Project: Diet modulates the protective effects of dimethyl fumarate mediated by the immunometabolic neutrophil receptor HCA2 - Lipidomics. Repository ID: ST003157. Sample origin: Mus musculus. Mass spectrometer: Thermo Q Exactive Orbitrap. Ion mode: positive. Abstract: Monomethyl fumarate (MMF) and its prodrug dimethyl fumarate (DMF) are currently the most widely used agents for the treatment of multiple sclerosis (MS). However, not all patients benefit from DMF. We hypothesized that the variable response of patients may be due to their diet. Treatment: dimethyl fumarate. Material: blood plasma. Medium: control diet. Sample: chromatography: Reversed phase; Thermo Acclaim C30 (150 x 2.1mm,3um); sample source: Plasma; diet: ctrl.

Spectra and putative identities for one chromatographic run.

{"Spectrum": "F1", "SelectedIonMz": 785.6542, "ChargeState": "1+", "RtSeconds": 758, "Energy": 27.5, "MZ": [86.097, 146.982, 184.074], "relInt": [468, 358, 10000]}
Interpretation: Lipid SM 40:2;O2 (C45H89N2O6P, [M+H]+); chains and positions are not fixed. Confidence 0.94.
Fragment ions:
- 184.074 C5H15NO4P+
- 86.097 C5H12N+

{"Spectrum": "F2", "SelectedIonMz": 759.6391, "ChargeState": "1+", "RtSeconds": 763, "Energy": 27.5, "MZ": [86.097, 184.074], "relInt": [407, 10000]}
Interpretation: Level 3: SM 38:1;O2 | C43H87N2O6P | [M+H]+.
Fragment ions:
- 184.074 C5H15NO4P+
- 86.097 C5H12N+

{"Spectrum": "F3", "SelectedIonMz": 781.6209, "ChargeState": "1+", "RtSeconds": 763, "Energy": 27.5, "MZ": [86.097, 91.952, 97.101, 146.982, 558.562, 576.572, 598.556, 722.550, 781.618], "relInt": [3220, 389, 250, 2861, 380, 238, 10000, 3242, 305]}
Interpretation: C43H87N2NaO6P+; most likely C43H87N2O6P as [M+Na]+. No structure assigned. Confidence 0.97.
Fragment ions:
- 781.618 C43H87N2NaO6P+ (precursor)
- 722.550 C40H78NNaO6P+
- 146.982 C2H5NaO4P+
- 86.097 C5H12N+

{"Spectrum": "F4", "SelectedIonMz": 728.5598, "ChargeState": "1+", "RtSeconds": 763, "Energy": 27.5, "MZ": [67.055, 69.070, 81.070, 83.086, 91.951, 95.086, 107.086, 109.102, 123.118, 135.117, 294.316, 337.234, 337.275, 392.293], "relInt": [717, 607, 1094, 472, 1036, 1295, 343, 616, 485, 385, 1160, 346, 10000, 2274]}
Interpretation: Composition C41H79NO7P+; not identified further. Confidence 1.00.
Fragment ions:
- 392.293 C20H43NO4P+
- 337.275 C21H37O3+
- 294.316 C20H40N+
- 123.118 C9H15+
- 109.102 C8H13+
- 95.086 C7H11+
- 83.086 C6H11+
- 81.070 C6H9+
- 69.070 C5H9+
- 67.055 C5H7+

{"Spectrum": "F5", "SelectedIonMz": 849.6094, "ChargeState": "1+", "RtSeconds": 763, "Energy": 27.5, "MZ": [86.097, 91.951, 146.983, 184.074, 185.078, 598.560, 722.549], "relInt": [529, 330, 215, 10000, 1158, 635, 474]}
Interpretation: Composition C46H87N2NaO8P+; not identified further. This ion alone may not settle the call. Confidence 0.95.
Fragment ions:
- 598.560 C40H72NO2+
- 86.097 C5H12N+

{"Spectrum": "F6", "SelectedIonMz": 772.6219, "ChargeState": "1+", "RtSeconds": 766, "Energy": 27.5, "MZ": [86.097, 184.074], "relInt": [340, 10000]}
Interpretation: Lipid PC O-36:2 (C44H86NO7P, [M+H]+); chains and positions are not fixed. Confidence 0.97.
Fragment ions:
- 184.074 C5H15NO4P+

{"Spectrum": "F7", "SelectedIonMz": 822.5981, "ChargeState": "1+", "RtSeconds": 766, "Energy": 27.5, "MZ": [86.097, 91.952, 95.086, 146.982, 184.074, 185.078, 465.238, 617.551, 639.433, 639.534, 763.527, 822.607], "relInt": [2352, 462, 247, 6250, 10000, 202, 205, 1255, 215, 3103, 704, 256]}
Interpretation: Composition C45H86NNaO8P+; not identified further. This ion alone may not settle the call. Confidence 0.98.
Fragment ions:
- 822.607 C45H86NNaO8P+ (precursor)
- 763.527 C42H77NaO8P+
- 146.982 C2H5NaO4P+
- 86.097 C5H12N+

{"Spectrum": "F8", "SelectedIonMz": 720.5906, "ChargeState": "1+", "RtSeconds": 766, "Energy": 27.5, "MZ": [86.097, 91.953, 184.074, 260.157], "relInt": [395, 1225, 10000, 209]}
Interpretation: Lipid: PC O-32:0 (C40H82NO7P, [M+H]+).
Fragment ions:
- 184.074 C5H15NO4P+

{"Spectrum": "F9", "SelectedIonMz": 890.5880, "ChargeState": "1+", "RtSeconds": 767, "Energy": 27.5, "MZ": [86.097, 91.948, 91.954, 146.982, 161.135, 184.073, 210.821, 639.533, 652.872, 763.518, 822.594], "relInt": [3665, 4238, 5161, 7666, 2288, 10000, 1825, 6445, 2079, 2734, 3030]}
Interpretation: Unknown.

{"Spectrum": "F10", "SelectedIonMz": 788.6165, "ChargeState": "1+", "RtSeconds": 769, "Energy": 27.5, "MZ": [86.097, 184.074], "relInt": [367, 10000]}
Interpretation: C44H87NO8P+; most likely C44H86NO8P as [M+H]+. No structure assigned. Likely class: Glycerophospholipids. Confidence 0.99.
Fragment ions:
- 184.074 C5H15NO4P+

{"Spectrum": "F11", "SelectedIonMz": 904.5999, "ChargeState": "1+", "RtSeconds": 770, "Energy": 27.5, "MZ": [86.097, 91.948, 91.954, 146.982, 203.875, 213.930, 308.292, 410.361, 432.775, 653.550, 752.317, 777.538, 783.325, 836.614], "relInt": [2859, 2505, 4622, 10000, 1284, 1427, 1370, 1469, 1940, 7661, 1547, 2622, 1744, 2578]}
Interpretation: No confident match or formula.

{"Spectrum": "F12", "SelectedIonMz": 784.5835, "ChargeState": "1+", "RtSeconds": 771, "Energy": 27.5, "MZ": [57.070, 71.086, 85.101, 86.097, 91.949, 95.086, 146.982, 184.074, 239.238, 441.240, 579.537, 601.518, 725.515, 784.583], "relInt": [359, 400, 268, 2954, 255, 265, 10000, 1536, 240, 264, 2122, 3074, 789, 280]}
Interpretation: C42H84NO8P, [M+Na]+: PC 34:0 or an isomer (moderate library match). Only the total of carbons and double bonds is known.
Fragment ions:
- 784.583 C42H84NNaO8P+ (precursor)
- 725.515 C39H75NaO8P+
- 146.982 C2H5NaO4P+
- 95.086 C7H11+
- 86.097 C5H12N+
- 85.101 C6H13+
- 71.086 C5H11+

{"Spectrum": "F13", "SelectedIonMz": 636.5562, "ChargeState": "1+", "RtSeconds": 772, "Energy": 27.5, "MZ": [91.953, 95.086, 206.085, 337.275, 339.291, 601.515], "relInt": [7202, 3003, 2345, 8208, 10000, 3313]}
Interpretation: C39H74NO5+; most likely C39H70O5 as [M+NH4]+. No structure assigned. Confidence 0.95.
Fragment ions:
- 339.291 C21H39O3+
- 337.275 C21H37O3+
- 95.086 C7H11+

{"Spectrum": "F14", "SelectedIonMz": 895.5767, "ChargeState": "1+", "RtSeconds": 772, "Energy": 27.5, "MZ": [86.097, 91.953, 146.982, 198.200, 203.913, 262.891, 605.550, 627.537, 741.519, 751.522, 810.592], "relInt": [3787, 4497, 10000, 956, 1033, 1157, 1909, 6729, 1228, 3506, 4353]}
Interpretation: Not annotated.

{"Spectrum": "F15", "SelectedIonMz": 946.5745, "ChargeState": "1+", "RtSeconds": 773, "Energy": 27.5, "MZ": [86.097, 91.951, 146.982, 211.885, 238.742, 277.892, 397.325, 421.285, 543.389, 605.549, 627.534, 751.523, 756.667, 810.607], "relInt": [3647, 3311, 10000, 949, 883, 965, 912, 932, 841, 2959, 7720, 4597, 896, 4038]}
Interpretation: Not annotated.

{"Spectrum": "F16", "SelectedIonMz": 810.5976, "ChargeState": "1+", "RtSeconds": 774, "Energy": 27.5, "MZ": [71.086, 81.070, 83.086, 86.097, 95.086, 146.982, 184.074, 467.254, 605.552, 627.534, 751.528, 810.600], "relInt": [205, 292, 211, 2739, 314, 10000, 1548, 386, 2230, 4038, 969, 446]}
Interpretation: Lipid PC 36:1 (C44H86NO8P, [M+Na]+); chains and positions are not fixed. This ion alone may not settle the call. Confidence 0.92.
Fragment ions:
- 810.600 C44H86NNaO8P+ (precursor)
- 751.528 C41H77NaO8P+
- 146.982 C2H5NaO4P+
- 86.097 C5H12N+

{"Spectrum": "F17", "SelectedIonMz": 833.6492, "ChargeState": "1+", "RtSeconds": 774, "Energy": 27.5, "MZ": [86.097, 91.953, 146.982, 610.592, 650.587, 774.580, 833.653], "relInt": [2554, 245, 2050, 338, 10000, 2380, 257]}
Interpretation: C47H91N2NaO6P+; most likely C47H91N2O6P as [M+Na]+. No structure assigned. Confidence 0.99.
Fragment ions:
- 833.653 C47H91N2NaO6P+ (precursor)
- 774.580 C44H82NNaO6P+
- 146.982 C2H5NaO4P+
- 86.097 C5H12N+

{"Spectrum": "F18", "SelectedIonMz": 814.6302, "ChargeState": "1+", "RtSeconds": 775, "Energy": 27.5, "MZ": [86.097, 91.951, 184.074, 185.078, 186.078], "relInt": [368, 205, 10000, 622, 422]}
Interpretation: phosphatidylcholine; PC 38:2; C46H88NO8P; [M+H]+.
Fragment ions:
- 184.074 C5H15NO4P+

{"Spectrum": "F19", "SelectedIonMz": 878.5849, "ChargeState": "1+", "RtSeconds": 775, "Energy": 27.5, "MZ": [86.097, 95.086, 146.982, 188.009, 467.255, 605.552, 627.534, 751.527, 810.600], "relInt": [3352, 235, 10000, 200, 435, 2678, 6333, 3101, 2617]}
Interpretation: Unassigned.

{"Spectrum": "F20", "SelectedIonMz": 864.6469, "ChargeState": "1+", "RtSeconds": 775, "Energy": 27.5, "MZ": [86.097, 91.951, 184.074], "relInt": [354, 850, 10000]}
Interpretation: [M+H]+ of PC 42:5, C50H90NO8P (rule-based lipid annotation).
Fragment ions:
- 184.074 C5H15NO4P+

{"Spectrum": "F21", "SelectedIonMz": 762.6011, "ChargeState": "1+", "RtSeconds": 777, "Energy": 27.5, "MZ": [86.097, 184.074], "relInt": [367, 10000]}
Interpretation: Lipid PC 34:0 (C42H84NO8P, [M+H]+); chains and positions are not fixed. Confidence 0.93.
Fragment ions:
- 184.074 C5H15NO4P+

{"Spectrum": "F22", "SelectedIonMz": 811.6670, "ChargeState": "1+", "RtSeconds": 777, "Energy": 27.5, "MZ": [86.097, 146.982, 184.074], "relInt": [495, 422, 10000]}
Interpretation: Lipid SM 42:3;O2 (C47H91N2O6P, [M+H]+); chains and positions are not fixed. Confidence 0.99.
Fragment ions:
- 184.074 C5H15NO4P+
- 86.097 C5H12N+

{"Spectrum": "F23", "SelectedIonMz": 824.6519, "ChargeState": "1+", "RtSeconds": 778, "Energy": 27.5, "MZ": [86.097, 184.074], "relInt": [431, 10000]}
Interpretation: ether phosphatidylcholine; PC O-40:4; C48H90NO7P; [M+H]+. Only the total of carbons and double bonds is known.
Fragment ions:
- 184.074 C5H15NO4P+
- 86.097 C5H12N+

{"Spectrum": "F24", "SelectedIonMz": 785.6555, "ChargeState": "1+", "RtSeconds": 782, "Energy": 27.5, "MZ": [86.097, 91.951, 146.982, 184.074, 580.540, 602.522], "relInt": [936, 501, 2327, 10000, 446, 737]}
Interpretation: Lipid SM 40:2;O2 (C45H89N2O6P, [M+H]+); chains and positions are not fixed. Confidence 0.93.
Fragment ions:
- 184.074 C5H15NO4P+
- 86.097 C5H12N+

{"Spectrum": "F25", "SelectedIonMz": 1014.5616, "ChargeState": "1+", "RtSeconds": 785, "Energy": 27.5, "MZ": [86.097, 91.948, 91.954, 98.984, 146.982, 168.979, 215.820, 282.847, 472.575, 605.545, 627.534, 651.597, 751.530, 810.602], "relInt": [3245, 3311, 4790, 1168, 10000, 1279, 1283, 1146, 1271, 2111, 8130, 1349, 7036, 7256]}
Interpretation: No confident match or formula.

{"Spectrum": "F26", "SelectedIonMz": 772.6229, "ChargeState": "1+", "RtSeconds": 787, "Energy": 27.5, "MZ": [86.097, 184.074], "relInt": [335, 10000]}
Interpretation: Lipid PC O-36:2 (C44H86NO7P, [M+H]+); chains and positions are not fixed. Confidence 0.97.
Fragment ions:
- 184.074 C5H15NO4P+

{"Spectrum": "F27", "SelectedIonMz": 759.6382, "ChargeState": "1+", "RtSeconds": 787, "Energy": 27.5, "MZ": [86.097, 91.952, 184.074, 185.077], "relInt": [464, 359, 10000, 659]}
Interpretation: Lipid SM 38:1;O2 (C43H87N2O6P, [M+H]+); chains and positions are not fixed. Confidence 1.00.
Fragment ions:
- 184.074 C5H15NO4P+
- 86.097 C5H12N+

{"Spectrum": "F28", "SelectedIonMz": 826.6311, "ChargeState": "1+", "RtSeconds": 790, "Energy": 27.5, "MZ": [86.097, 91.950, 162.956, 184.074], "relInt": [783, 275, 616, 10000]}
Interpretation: Composition C47H89NO8P+; not identified further. Confidence 0.91.
Fragment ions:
- 184.074 C5H15NO4P+
- 86.097 C5H12N+

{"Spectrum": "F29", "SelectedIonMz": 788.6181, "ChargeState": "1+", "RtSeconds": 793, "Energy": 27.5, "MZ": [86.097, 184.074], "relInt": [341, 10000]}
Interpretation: C44H87NO8P+; most likely C44H86NO8P as [M+H]+. No structure assigned. Likely class: Glycerophospholipids. Confidence 0.99.
Fragment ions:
- 184.074 C5H15NO4P+

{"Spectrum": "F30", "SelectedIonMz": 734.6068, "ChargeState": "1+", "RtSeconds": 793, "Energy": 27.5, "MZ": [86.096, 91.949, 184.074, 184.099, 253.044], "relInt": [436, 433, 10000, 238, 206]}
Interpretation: Level 3: PC O-33:0 | C41H84NO7P | [M+H]+. Only the total of carbons and double bonds is known.
Fragment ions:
- 184.074 C5H15NO4P+
- 86.096 C5H12N+

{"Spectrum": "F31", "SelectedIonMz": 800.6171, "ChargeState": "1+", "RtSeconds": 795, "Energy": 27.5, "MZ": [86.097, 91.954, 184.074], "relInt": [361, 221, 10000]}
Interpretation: Composition C45H87NO8P+; not identified further. Likely class: Glycerophospholipids. Confidence 1.00.
Fragment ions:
- 184.074 C5H15NO4P+

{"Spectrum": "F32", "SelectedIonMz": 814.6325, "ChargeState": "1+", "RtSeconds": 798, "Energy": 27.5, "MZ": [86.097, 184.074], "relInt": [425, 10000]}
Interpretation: C46H89NO8P+; most likely C46H88NO8P as [M+H]+. No structure assigned. Confidence 0.96.
Fragment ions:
- 184.074 C5H15NO4P+
- 86.097 C5H12N+

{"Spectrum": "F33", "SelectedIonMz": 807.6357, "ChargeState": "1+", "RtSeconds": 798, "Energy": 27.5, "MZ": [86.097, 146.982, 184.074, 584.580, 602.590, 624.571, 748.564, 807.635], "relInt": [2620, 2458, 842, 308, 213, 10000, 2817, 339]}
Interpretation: Lipid SM 40:2;O2 (C45H89N2O6P, [M+Na]+); chains and positions are not fixed. Confidence 0.94.
Fragment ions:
- 807.635 C45H89N2NaO6P+ (precursor)
- 748.564 C42H80NNaO6P+
- 146.982 C2H5NaO4P+
- 86.097 C5H12N+
